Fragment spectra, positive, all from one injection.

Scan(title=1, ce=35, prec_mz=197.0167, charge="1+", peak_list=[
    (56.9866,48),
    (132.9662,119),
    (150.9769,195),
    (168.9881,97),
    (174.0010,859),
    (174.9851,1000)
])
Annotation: Not annotated. tR 21.2 min.

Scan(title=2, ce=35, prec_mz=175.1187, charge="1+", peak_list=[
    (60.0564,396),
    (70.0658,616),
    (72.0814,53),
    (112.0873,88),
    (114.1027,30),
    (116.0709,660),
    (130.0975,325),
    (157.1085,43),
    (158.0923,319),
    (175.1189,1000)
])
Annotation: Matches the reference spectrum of Arginine. Formula C6H14N4O2, ion [M+H]+, structure N=C(N)NCCCC(N)C(=O)O. tR 13.4 min.
Fragment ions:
  m/z 70.0658 C4H8N+
  m/z 72.0814 C4H10N+
  m/z 112.0873 C5H10N3+ (CH5NO2 lost)
  m/z 114.1027 C5H12N3+ (CH3NO2 lost)
  m/z 116.0709 C5H10NO2+ (*CCCC(N)C(=O)O)
  m/z 130.0975 C5H12N3O+ (CH3NO lost)
  m/z 157.1085 C6H13N4O+ (H2O lost)
  m/z 158.0923 C6H12N3O2+ (NH3 lost)
  m/z 175.1189 C6H15N4O2+ precursor

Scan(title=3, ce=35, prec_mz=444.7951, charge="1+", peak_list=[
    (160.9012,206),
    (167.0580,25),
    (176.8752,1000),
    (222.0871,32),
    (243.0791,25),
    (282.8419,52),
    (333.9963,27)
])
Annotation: No annotation. tR 19.1 min.

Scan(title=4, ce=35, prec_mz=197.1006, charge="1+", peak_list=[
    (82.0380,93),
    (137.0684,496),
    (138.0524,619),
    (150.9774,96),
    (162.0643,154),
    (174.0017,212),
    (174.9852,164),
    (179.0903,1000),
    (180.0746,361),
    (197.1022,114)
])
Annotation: [M+Na]+ of Arginine (C6H14N4O2); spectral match. N=C(N)NCCCC(N)C(=O)O. tR 13.0 min.
Fragment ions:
  m/z 137.0684 C5H10N2NaO+ (CH4N2O lost)
  m/z 138.0524 C5H9NNaO2+ (CH5N3 lost)
  m/z 179.0903 C6H12N4NaO+ (H2O lost)
  m/z 180.0746 C6H11N3NaO2+ (NH3 lost)
  m/z 197.1022 C6H14N4NaO2+ precursor

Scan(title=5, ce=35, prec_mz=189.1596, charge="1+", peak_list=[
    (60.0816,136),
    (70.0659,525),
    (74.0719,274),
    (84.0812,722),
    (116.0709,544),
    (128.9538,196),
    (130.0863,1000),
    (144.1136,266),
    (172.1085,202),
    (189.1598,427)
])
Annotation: Composition C9H21N2O2+; not identified further. Likely class: Carboxylic acids and derivatives. Confidence 1.00. tR 11.4 min.
Fragment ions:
  m/z 60.0816 C3H10N+
  m/z 70.0659 C4H8N+
  m/z 84.0812 C5H10N+
  m/z 116.0709 C5H10NO2+ (C4H11N lost)
  m/z 130.0863 C6H12NO2+ (C3H9N lost)
  m/z 189.1598 C9H21N2O2+ precursor

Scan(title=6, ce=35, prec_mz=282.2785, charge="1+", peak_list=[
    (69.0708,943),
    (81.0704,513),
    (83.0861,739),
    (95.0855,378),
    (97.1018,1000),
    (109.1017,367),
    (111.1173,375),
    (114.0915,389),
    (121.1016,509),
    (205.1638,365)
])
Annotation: Composition C18H36NO+; not identified further. Likely class: Fatty Acyls. Confidence 1.00. tR 12.6 min.
Fragment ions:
  m/z 69.0708 C5H9+
  m/z 81.0704 C6H9+
  m/z 83.0861 C6H11+
  m/z 95.0855 C7H11+
  m/z 97.1018 C7H13+
  m/z 109.1017 C8H13+
  m/z 111.1173 C8H15+
  m/z 114.0915 C6H12NO+
  m/z 121.1016 C9H13+

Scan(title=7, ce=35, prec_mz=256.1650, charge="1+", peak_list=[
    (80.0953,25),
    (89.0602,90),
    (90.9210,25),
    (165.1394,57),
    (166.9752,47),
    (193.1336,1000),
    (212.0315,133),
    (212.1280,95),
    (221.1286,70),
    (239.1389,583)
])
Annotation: C12H22N3O3+; most likely C12H18N2O3 as [M+NH4]+. No structure assigned. Confidence 0.94. tR 13.5 min.
Fragment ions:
  m/z 165.1394 C10H17N2+ (C2H5NO3 lost)
  m/z 193.1336 C11H17N2O+ (CH5NO2 lost)
  m/z 212.1280 C11H18NO3+ (CH4N2 lost)
  m/z 221.1286 C12H17N2O2+ (H2O + NH3 lost)
  m/z 239.1389 C12H19N2O3+ (NH3 lost)

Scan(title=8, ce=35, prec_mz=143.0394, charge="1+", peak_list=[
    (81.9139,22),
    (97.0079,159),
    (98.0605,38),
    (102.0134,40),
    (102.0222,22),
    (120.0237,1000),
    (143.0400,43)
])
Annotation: Unknown. tR 17.2 min.

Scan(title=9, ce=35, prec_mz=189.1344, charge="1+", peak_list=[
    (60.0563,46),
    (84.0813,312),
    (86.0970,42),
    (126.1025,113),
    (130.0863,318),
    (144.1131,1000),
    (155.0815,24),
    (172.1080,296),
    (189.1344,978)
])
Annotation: Neutral formula C7H16N4O2 ([M+H]+); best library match Homoarginine, SMILES N=C(N)NCCCCC(N)C(=O)O. Class: Organic acids and derivatives > Carboxylic acids and derivatives. tR 13.8 min.
Fragment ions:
  m/z 84.0813 C5H10N+
  m/z 86.0970 C5H12N+
  m/z 126.1025 C6H12N3+ (CH5NO2 lost)
  m/z 130.0863 C6H12NO2+ (*CCCCC(N)C(=O)O)
  m/z 144.1131 C6H14N3O+ (CH3NO lost)
  m/z 172.1080 C7H14N3O2+ (NH3 lost)
  m/z 189.1344 C7H17N4O2+ precursor

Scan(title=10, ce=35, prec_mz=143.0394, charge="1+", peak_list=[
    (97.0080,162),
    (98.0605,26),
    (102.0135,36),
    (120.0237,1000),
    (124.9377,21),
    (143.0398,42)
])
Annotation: Unknown. tR 16.3 min.

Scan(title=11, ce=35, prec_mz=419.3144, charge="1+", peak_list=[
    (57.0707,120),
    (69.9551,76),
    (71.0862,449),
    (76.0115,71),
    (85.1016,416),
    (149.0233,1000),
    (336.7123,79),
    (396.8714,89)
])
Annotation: Composition C26H43O4+; not identified further. Likely class: Benzene and substituted derivatives. Confidence 1.00. tR 21.7 min.
Fragment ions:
  m/z 57.0707 C4H9+
  m/z 71.0862 C5H11+
  m/z 85.1016 C6H13+
  m/z 149.0233 C8H5O3+

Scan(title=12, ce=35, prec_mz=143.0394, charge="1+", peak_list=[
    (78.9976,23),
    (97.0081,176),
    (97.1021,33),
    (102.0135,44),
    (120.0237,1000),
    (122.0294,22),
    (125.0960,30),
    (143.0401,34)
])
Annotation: Unassigned. tR 21.5 min.

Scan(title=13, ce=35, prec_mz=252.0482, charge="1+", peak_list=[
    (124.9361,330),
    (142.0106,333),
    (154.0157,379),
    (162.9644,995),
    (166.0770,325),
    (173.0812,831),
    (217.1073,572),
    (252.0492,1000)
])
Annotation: Unknown. tR 19.1 min.

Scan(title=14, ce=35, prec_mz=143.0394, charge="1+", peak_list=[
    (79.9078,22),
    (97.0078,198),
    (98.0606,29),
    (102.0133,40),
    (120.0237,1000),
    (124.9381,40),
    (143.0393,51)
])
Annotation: Unknown. tR 17.7 min.

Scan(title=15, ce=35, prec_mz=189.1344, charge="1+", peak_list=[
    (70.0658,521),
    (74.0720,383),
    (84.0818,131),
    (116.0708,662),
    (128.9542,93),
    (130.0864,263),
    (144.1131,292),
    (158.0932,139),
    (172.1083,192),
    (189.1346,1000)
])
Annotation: Neutral formula C7H16N4O2 ([M+H]+); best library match Targinine, SMILES CNC(=N)NCCCC(N)C(=O)O. tR 11.5 min.
Fragment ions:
  m/z 70.0658 C4H8N+
  m/z 116.0708 C5H10NO2+ (*CCCC(N)C(=O)O)
  m/z 144.1131 C6H14N3O+ (CH3NO lost)
  m/z 158.0932 C6H12N3O2+ (CH5N lost)
  m/z 172.1083 C7H14N3O2+ (NH3 lost)
  m/z 189.1346 C7H17N4O2+ precursor

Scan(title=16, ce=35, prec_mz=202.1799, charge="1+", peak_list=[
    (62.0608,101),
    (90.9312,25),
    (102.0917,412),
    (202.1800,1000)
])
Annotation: Composition C11H24NO2+; not identified further. Confidence 0.98. tR 17.1 min.
Fragment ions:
  m/z 62.0608 C2H8NO+
  m/z 102.0917 C5H12NO+
  m/z 202.1800 C11H24NO2+ precursor
Structure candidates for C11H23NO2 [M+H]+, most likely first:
  4-Hydroxy-1-(2-hydroxyethyl)-2,2,6,6-tetramethylpiperidine, CC1(C)CC(O)CC(C)(C)N1CCO, p=0.35
  other, p=0.65

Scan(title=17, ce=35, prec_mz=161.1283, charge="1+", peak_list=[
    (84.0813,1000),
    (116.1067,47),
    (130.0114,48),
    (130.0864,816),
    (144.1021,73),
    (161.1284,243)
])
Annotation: Composition C7H17N2O2+; not identified further. Confidence 1.00. tR 12.1 min.
Fragment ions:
  m/z 84.0813 C5H10N+ (C2H7NO2 lost)
  m/z 116.1067 C6H14NO+ (CH3NO lost)
  m/z 130.0864 C6H12NO2+ (CH5N lost)
  m/z 144.1021 C7H14NO2+ (NH3 lost)
  m/z 161.1284 C7H17N2O2+ precursor

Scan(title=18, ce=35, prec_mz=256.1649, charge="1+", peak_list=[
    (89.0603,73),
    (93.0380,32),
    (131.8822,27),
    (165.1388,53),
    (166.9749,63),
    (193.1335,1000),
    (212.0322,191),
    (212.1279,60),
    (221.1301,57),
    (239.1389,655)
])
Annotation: C12H22N3O3+; most likely C12H18N2O3 as [M+NH4]+. No structure assigned. Confidence 0.94. tR 15.0 min.
Fragment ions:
  m/z 165.1388 C10H17N2+ (C2H5NO3 lost)
  m/z 193.1335 C11H17N2O+ (CH5NO2 lost)
  m/z 212.1279 C11H18NO3+ (CH4N2 lost)
  m/z 221.1301 C12H17N2O2+ (H2O + NH3 lost)
  m/z 239.1389 C12H19N2O3+ (NH3 lost)

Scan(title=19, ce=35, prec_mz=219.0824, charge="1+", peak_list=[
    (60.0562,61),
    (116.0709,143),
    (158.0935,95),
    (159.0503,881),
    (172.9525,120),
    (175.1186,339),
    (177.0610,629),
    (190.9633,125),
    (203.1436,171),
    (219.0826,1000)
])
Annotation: Unknown. tR 13.1 min.

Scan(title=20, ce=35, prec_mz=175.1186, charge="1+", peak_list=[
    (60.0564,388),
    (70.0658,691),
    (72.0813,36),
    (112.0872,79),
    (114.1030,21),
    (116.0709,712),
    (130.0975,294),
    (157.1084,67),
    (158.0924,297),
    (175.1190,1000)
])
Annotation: C6H14N4O2, seen as [M+H]+. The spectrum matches Arginine, N=C(N)NCCCC(N)C(=O)O (MSI level 2). (Organic acids and derivatives / Carboxylic acids and derivatives). tR 13.0 min.
Fragment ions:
  m/z 70.0658 C4H8N+
  m/z 72.0813 C4H10N+
  m/z 112.0872 C5H10N3+ (CH5NO2 lost)
  m/z 114.1030 C5H12N3+ (CH3NO2 lost)
  m/z 116.0709 C5H10NO2+ (*CCCC(N)C(=O)O)
  m/z 130.0975 C5H12N3O+ (CH3NO lost)
  m/z 157.1084 C6H13N4O+ (H2O lost)
  m/z 158.0924 C6H12N3O2+ (NH3 lost)
  m/z 175.1190 C6H15N4O2+ precursor

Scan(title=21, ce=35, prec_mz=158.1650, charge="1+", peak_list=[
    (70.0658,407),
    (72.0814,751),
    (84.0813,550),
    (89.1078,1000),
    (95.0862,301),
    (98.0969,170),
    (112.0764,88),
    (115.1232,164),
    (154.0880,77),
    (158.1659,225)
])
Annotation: C8H20N3+; most likely C8H19N3 as [M+H]+. No structure assigned. Likely class: Organonitrogen compounds. Confidence 0.95. tR 17.1 min.
Fragment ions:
  m/z 70.0658 C4H8N+ (C4H12N2 lost)
  m/z 72.0814 C4H10N+ (C4H10N2 lost)
  m/z 84.0813 C5H10N+ (C3H10N2 lost)
  m/z 89.1078 C4H13N2+ (C4H7N lost)
  m/z 98.0969 C6H12N+ (C2H8N2 lost)
  m/z 115.1232 C6H15N2+ (C2H5N lost)
  m/z 158.1659 C8H20N3+ precursor
Structure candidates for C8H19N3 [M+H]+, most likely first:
  NCC=CCNCCCCN (in silico), p=0.15
  CNCCCNCC=CCN (in silico), p=0.03
  other, p=0.82

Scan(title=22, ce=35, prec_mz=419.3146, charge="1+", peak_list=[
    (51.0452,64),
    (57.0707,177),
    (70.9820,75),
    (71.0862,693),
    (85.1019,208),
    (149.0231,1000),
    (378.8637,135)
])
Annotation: Composition C26H43O4+; not identified further. Likely class: Benzene and substituted derivatives. Confidence 1.00. tR 21.3 min.
Fragment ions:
  m/z 57.0707 C4H9+
  m/z 71.0862 C5H11+
  m/z 85.1019 C6H13+
  m/z 149.0231 C8H5O3+

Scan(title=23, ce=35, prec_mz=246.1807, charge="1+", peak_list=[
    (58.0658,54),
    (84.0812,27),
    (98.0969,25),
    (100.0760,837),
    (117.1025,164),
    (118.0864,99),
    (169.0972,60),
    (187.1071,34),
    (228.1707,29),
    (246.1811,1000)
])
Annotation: C11H24N3O3+; most likely C11H24N3O3 as [M]+. No structure assigned. Confidence 0.71. tR 12.6 min.
Fragment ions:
  m/z 58.0658 C3H8N+
  m/z 100.0760 C5H10NO+
  m/z 117.1025 C5H13N2O+
  m/z 118.0864 C5H12NO2+
  m/z 169.0972 C8H13N2O2+ (C3H11NO lost)
  m/z 187.1071 C8H15N2O3+ (C3H9N lost)
  m/z 246.1811 C11H24N3O3+ precursor
Structure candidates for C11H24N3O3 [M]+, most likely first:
  C[N+](C)(C)CC(=O)NCCCCC(N)C(=O)O, p=0.22
  C[N+](C)(C)CC(=O)NC(CCCCN)C(=O)O (in silico), p=0.12
  other, p=0.66

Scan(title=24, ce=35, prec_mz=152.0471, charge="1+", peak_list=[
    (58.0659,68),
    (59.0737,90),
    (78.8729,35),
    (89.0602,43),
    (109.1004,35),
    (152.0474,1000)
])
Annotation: Composition C6H11KNO+; not identified further. This ion alone may not settle the call. Confidence 0.94. tR 14.3 min.
Fragment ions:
  m/z 58.0659 C3H8N+ (C3H3KO lost)
  m/z 152.0474 C6H11KNO+ precursor

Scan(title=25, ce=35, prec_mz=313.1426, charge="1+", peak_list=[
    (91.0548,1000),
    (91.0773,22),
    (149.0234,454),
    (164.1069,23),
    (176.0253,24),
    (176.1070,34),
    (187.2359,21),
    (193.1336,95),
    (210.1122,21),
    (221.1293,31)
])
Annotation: Not annotated. tR 14.2 min.

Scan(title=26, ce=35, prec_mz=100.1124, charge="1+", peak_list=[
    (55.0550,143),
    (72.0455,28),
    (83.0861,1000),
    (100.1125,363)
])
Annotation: Composition C6H14N+; not identified further. Confidence 1.00. tR 11.4 min.
Fragment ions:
  m/z 55.0550 C4H7+ (C2H7N lost)
  m/z 83.0861 C6H11+ (NH3 lost)
  m/z 100.1125 C6H14N+ precursor

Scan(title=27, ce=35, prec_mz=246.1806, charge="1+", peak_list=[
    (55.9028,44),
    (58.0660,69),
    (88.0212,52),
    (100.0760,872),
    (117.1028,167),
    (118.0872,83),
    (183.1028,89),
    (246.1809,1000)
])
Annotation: Composition C11H24N3O3+; not identified further. Likely class: Carboxylic acids and derivatives. Confidence 1.00. tR 13.0 min.
Fragment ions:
  m/z 58.0660 C3H8N+
  m/z 100.0760 C5H10NO+
  m/z 117.1028 C5H13N2O+
  m/z 118.0872 C5H12NO2+
  m/z 246.1809 C11H24N3O3+ precursor
Structure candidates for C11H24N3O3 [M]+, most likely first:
  C[N+](C)(C)CC(=O)NCCCCC(N)C(=O)O, p=0.22
  C[N+](C)(C)CC(=O)NC(CCCCN)C(=O)O (in silico), p=0.12
  other, p=0.66

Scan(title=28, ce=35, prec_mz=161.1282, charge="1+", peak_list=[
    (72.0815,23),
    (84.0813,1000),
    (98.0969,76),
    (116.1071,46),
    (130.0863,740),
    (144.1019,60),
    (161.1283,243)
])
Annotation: C7H16N2O2, seen as [M+H]+. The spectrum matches N-Methyllysine, C(=O)(O)C(N)CCCCNC (MSI level 2). (Organic acids and derivatives / Carboxylic acids and derivatives). tR 11.7 min.
Fragment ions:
  m/z 84.0813 C5H10N+ (C2H7NO2 lost)
  m/z 98.0969 C6H12N+ (CH5NO2 lost)
  m/z 116.1071 C6H14NO+ (CH3NO lost)
  m/z 130.0863 C6H12NO2+ (CH5N lost)
  m/z 144.1019 C7H14NO2+ (NH3 lost)
  m/z 161.1283 C7H17N2O2+ precursor

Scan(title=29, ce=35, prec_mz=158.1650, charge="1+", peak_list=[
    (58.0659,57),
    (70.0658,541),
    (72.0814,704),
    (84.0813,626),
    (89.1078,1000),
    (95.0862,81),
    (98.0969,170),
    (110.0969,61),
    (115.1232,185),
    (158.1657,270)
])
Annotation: C8H20N3+; most likely C8H19N3 as [M+H]+. No structure assigned. Confidence 0.96. tR 17.5 min.
Fragment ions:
  m/z 58.0659 C3H8N+
  m/z 70.0658 C4H8N+ (C4H12N2 lost)
  m/z 72.0814 C4H10N+ (C4H10N2 lost)
  m/z 84.0813 C5H10N+ (C3H10N2 lost)
  m/z 89.1078 C4H13N2+ (C4H7N lost)
  m/z 98.0969 C6H12N+ (C2H8N2 lost)
  m/z 115.1232 C6H15N2+ (C2H5N lost)
  m/z 158.1657 C8H20N3+ precursor
Structure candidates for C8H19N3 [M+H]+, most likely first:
  NCC=CCNCCCCN (in silico), p=0.15
  CNCCCNCC=CCN (in silico), p=0.03
  other, p=0.82

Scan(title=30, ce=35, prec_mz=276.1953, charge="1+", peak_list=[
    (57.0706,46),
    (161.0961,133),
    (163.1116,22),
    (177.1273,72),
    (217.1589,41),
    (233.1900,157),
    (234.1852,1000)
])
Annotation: Composition C17H26NO2+; not identified further. Confidence 0.99. tR 22.8 min.
Fragment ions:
  m/z 57.0706 C4H9+
  m/z 161.0961 C11H13O+
  m/z 177.1273 C12H17O+ (C5H9NO lost)
  m/z 217.1589 C15H21O+ (C2H5NO lost)
  m/z 233.1900 C16H25O+ (HNCO lost)
  m/z 234.1852 C15H24NO+ (C2H2O lost)

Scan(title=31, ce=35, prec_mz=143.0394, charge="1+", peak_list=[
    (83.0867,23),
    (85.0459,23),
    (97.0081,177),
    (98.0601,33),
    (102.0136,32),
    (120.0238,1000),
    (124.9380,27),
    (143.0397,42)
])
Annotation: Not annotated. tR 15.5 min.

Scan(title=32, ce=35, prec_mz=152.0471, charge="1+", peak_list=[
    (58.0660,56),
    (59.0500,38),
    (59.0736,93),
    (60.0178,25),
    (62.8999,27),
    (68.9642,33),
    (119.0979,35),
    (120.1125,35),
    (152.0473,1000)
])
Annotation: Composition C6H11KNO+; not identified further. This ion alone may not settle the call. Confidence 0.94. tR 13.9 min.
Fragment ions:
  m/z 58.0660 C3H8N+ (C3H3KO lost)
  m/z 59.0500 C3H7O+ (C3H4KN lost)
  m/z 152.0473 C6H11KNO+ precursor

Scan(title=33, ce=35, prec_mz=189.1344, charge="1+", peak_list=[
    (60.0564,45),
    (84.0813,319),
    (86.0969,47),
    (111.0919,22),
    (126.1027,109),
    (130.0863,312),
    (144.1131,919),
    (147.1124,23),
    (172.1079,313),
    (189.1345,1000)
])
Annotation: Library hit: Homoarginine; C7H16N4O2; [M+H]+; N=C(N)NCCCCC(N)C(=O)O. Class: Organic acids and derivatives / Carboxylic acids and derivatives. tR 13.4 min.
Fragment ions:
  m/z 84.0813 C5H10N+
  m/z 86.0969 C5H12N+
  m/z 111.0919 C6H11N2+ (CH6N2O2 lost)
  m/z 126.1027 C6H12N3+ (CH5NO2 lost)
  m/z 130.0863 C6H12NO2+ (*CCCCC(N)C(=O)O)
  m/z 144.1131 C6H14N3O+ (CH3NO lost)
  m/z 147.1124 C6H15N2O2+ (CH2N2 lost)
  m/z 172.1079 C7H14N3O2+ (NH3 lost)
  m/z 189.1345 C7H17N4O2+ precursor

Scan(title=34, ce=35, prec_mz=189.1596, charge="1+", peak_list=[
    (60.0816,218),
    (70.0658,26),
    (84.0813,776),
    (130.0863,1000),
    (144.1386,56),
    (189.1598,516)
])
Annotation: Composition C9H21N2O2+; not identified further. Likely class: Carboxylic acids and derivatives. Confidence 1.00. tR 11.0 min.
Fragment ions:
  m/z 60.0816 C3H10N+
  m/z 84.0813 C5H10N+
  m/z 130.0863 C6H12NO2+ (C3H9N lost)
  m/z 144.1386 C8H18NO+ (CH3NO lost)
  m/z 189.1598 C9H21N2O2+ precursor

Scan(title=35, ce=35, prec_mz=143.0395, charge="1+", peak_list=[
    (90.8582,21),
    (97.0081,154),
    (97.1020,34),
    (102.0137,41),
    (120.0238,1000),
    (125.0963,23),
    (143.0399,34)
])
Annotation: Unassigned. tR 16.8 min.

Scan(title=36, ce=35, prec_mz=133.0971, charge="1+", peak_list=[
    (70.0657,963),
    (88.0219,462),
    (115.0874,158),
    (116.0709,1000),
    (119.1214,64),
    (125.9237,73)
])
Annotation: C5H13N2O2+; most likely C5H12N2O2 as [M+H]+. No structure assigned. Likely class: Carboxylic acids and derivatives. Confidence 0.95. tR 12.3 min.
Fragment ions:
  m/z 70.0657 C4H8N+ (CH5NO2 lost)
  m/z 115.0874 C5H11N2O+ (H2O lost)
  m/z 116.0709 C5H10NO2+ (NH3 lost)
Structure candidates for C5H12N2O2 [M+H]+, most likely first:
  Ornithine, NCCCC(N)C(=O)O, p=0.26
  other, p=0.74

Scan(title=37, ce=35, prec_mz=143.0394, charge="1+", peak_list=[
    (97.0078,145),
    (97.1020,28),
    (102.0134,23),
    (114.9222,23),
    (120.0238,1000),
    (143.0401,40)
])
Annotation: Unassigned. tR 21.0 min.

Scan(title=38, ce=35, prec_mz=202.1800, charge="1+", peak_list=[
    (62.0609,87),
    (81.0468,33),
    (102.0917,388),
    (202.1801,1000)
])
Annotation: Composition C11H24NO2+; not identified further. Confidence 0.97. tR 21.0 min.
Fragment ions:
  m/z 62.0609 C2H8NO+
  m/z 102.0917 C5H12NO+
  m/z 202.1801 C11H24NO2+ precursor
Structure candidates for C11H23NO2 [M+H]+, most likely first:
  4-Hydroxy-1-(2-hydroxyethyl)-2,2,6,6-tetramethylpiperidine, CC1(C)CC(O)CC(C)(C)N1CCO, p=0.35
  other, p=0.65

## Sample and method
Sample origin: Mus musculus
Acquired on: Thermo Q Exactive Orbitrap
Study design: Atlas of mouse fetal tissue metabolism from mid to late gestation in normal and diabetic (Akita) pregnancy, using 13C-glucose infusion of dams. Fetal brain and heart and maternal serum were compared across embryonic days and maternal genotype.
Sample: material: fetal heart; health: diabetic pregnancy (hyperglycemic); genotype: Akita diabetic dam; treatment: 13C-glucose infusion of dam for 3 hours; time: embryonic day 12
Data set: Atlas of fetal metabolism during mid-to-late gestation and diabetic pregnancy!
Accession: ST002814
